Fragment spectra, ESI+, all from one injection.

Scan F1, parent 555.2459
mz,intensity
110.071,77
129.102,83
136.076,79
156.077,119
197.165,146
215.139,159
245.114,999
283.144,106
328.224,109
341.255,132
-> C28H35N4O8+; most likely C28H34N4O8 as [M+H]+. No structure assigned. Class: Polypeptides. Estimated probability 1.00. Observed at 2.3 min.
Peaks: 110.071 C5H8N3+; 136.076 C8H10NO+; 156.077 C6H10N3O2+; 197.165 C11H21N2O+; 215.139 C10H19N2O3+; 245.114 C10H17N2O5+; 283.144 C17H19N2O2+

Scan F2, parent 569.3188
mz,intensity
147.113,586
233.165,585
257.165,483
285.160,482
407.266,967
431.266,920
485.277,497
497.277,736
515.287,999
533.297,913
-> C27H45N4O9+; most likely C27H44N4O9 as [M+H]+. No structure assigned. Estimated probability 0.90. Observed at 2.8 min.
Peaks: 147.113 C6H15N2O2+; 233.165 C14H21N2O+; 257.165 C16H21N2O+; 285.160 C17H21N2O2+; 407.266 C21H35N4O4+ loss of C6H10O5; 515.287 C27H39N4O6+ loss of 3 H2O; 533.297 C27H41N4O7+ loss of 2 H2O

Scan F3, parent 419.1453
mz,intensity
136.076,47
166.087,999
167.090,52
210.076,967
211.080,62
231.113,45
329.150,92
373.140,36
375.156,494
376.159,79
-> Ion formula probably C20H23N2O8+. Estimated probability 0.55. Observed at 2.3 min.
Peaks: 136.076 C8H10NO+; 166.087 C9H12NO2+; 210.076 C10H12NO4+; 231.113 C13H15N2O2+ loss of C7H8O6; 329.150 C18H21N2O4+ loss of C2H2O4; 375.156 C19H23N2O6+ loss of CO2

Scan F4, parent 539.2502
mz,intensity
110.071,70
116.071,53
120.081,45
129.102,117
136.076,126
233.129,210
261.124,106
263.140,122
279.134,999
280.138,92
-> Ion formula C28H35N4O7+; adduct and structure open. Estimated probability 1.00. Observed at 2.2 min.
Peaks: 110.071 C5H8N3+; 116.071 C5H10NO2+; 136.076 C8H10NO+; 233.129 C13H17N2O2+; 261.124 C14H17N2O3+; 263.140 C14H19N2O3+; 279.134 C14H19N2O4+

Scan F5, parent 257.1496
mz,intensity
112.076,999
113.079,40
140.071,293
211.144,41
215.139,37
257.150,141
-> Ion formula C12H21N2O4+; adduct and structure open. Class: Carboxylic acids and derivatives. Estimated probability 1.00. Observed at 1.8 min.
Peaks: 112.076 C6H10NO+ loss of C6H11NO3; 140.071 C7H10NO2+ loss of C5H11NO2; 211.144 C11H19N2O2+ loss of CH2O2; 257.150 C12H21N2O4+ precursor

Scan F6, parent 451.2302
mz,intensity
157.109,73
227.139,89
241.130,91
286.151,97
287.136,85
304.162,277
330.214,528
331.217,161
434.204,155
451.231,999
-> C20H31N6O6+; most likely C20H30N6O6 as [M+H]+. No structure assigned. Estimated probability 0.99. Observed at 0.6 min.
Candidates for C20H30N6O6 [M+H]+, with the chance of each: Arg-Glu-Phe, NC(N)=NCCCC(N)C(=O)NC(CCC(=O)O)C(=O)NC(Cc1ccccc1)C(=O)O (49%); none of these (51%)
Peaks: 157.109 C6H13N4O+; 227.139 C11H19N2O3+; 241.130 C10H17N4O3+; 286.151 C11H20N5O4+ loss of C9H11NO2; 287.136 C11H19N4O5+ loss of C9H12N2O; 304.162 C11H22N5O5+ loss of C9H9NO; 330.214 C14H28N5O4+ loss of C6H3NO2; 434.204 C20H28N5O6+ loss of NH3; 451.231 C20H31N6O6+ precursor

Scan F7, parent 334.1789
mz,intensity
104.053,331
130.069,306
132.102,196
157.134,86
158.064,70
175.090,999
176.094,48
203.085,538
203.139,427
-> C14H28N3O4S+; most likely C14H27N3O4S as [M+H]+. No structure assigned. Estimated probability 1.00. Observed at 2.2 min.
Peaks: 104.053 C4H10NS+; 130.069 C6H12NS+; 132.102 C6H14NO2+; 157.134 C8H17N2O+ loss of C6H11NO3S; 158.064 C7H12NOS+ loss of C7H16N2O3; 175.090 C7H15N2OS+ loss of C7H13NO3; 203.085 C8H15N2O2S+ loss of C6H13NO2; 203.139 C9H19N2O3+ loss of C5H9NOS

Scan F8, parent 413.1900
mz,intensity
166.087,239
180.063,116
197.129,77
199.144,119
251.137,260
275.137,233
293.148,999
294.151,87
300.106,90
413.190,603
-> C17H30N2NaO8+; most likely C17H30N2O8 as [M+Na]+. No structure assigned. Estimated probability 0.91. Observed at 2.4 min.
Peaks: 166.087 C9H12NO2+; 180.063 C7H11NNaO3+; 197.129 C10H17N2O2+; 199.144 C10H19N2O2+; 251.137 C11H20N2NaO3+ loss of C6H10O5; 275.137 C13H20N2NaO3+ loss of C4H10O5; 293.148 C13H22N2NaO4+ loss of C4H8O4; 300.106 C11H19NNaO7+ loss of C6H11NO; 413.190 C17H30N2NaO8+ precursor

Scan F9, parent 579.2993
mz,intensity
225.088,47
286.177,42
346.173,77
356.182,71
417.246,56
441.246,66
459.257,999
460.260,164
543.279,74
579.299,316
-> No annotation. Observed at 1.2 min.

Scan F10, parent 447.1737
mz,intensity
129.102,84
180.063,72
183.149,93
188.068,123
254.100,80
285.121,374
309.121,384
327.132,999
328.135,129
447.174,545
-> C20H28N2NaO8+; most likely C20H28N2O8 as [M+Na]+. No structure assigned. Class: Carboxylic acids and derivatives. Estimated probability 0.97. Observed at 2.7 min.
Peaks: 180.063 C7H11NNaO3+; 183.149 C10H19N2O+; 188.068 C9H11NNaO2+; 254.100 C10H17NNaO5+ loss of C10H11NO3; 285.121 C14H18N2NaO3+ loss of C6H10O5; 309.121 C16H18N2NaO3+ loss of C4H10O5; 327.132 C16H20N2NaO4+ loss of C4H8O4; 447.174 C20H28N2NaO8+ precursor

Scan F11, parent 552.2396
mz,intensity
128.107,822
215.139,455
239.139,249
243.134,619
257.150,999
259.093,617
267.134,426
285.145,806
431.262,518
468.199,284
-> C22H38N3O13+; most likely C22H37N3O13 as [M+H]+. No structure assigned. Estimated probability 0.90. Observed at 1.2 min.
Peaks: 128.107 C7H14NO+; 215.139 C10H19N2O3+; 239.139 C12H19N2O3+; 243.134 C11H19N2O4+; 257.150 C12H21N2O4+; 259.093 C10H15N2O6+; 267.134 C13H19N2O4+; 285.145 C13H21N2O5+; 468.199 C21H30N3O9+ loss of CH8O4

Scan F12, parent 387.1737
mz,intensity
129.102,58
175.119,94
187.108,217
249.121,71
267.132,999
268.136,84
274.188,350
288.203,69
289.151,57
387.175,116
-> C15H28N2NaO8+; most likely C15H28N2O8 as [M+Na]+. No structure assigned. Class: Carboxylic acids and derivatives. Estimated probability 0.93. Observed at 1.3 min.
Peaks: 187.108 C8H15N2O3+; 249.121 C11H18N2NaO3+ loss of C4H10O5; 267.132 C11H20N2NaO4+ loss of C4H8O4; 387.175 C15H28N2NaO8+ precursor

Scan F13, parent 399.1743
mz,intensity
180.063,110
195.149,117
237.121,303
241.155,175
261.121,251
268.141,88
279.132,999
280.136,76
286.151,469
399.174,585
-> C16H28N2NaO8+; most likely C16H28N2O8 as [M+Na]+. No structure assigned. Estimated probability 0.91. Observed at 1.8 min.
Peaks: 180.063 C7H11NNaO3+; 195.149 C11H19N2O+; 237.121 C10H18N2NaO3+ loss of C6H10O5; 241.155 C12H21N2O3+ loss of C4H7NaO5; 261.121 C12H18N2NaO3+ loss of C4H10O5; 279.132 C12H20N2NaO4+ loss of C4H8O4; 399.174 C16H28N2NaO8+ precursor

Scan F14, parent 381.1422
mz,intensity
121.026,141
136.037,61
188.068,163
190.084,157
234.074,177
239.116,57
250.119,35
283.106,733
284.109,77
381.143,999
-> C19H22N2NaO5+; most likely C19H22N2O5 as [M+Na]+. No structure assigned. Class: Carboxylic acids and derivatives. Estimated probability 0.90. Observed at 3.5 min.
Peaks: 121.026 C5H6NaO2+; 136.037 C5H7NNaO2+; 188.068 C9H11NNaO2+ loss of C10H11NO3; 190.084 C9H13NNaO2+ loss of C10H9NO3; 234.074 C10H13NNaO4+ loss of C9H9NO; 239.116 C13H16N2NaO+ loss of C6H6O4; 283.106 C14H16N2NaO3+ loss of C5H6O2; 381.143 C19H22N2NaO5+ precursor

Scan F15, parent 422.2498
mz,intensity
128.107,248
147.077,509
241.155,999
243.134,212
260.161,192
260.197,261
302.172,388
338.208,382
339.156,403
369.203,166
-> C18H36N3O8+; most likely C18H35N3O8 as [M+H]+. No structure assigned. Estimated probability 0.91. Observed at 0.6 min.
Peaks: 128.107 C7H14NO+; 147.077 C5H11N2O3+; 241.155 C12H21N2O3+ loss of C6H15NO5; 243.134 C11H19N2O4+ loss of C7H17NO4; 260.161 C11H22N3O4+ loss of C7H14O4; 260.197 C12H26N3O3+ loss of C6H10O5; 302.172 C13H24N3O5+ loss of C5H12O3; 338.208 C17H28N3O4+ loss of CH8O4; 369.203 C18H29N2O6+ loss of 2 H2O + NH3

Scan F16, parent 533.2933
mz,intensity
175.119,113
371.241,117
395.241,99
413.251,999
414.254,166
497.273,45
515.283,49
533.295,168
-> No annotation. Observed at 1.4 min.

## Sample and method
Mass spectrometer: Q Exactive
Preparation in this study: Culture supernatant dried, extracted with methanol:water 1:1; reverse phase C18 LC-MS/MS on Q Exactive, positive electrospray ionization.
Run details: method: C18 reverse phase, positive mode, Q Exactive; extract: methanol-water (1:1); run type: medium control
Title: Populus trees 153 microbial isolates
Accession: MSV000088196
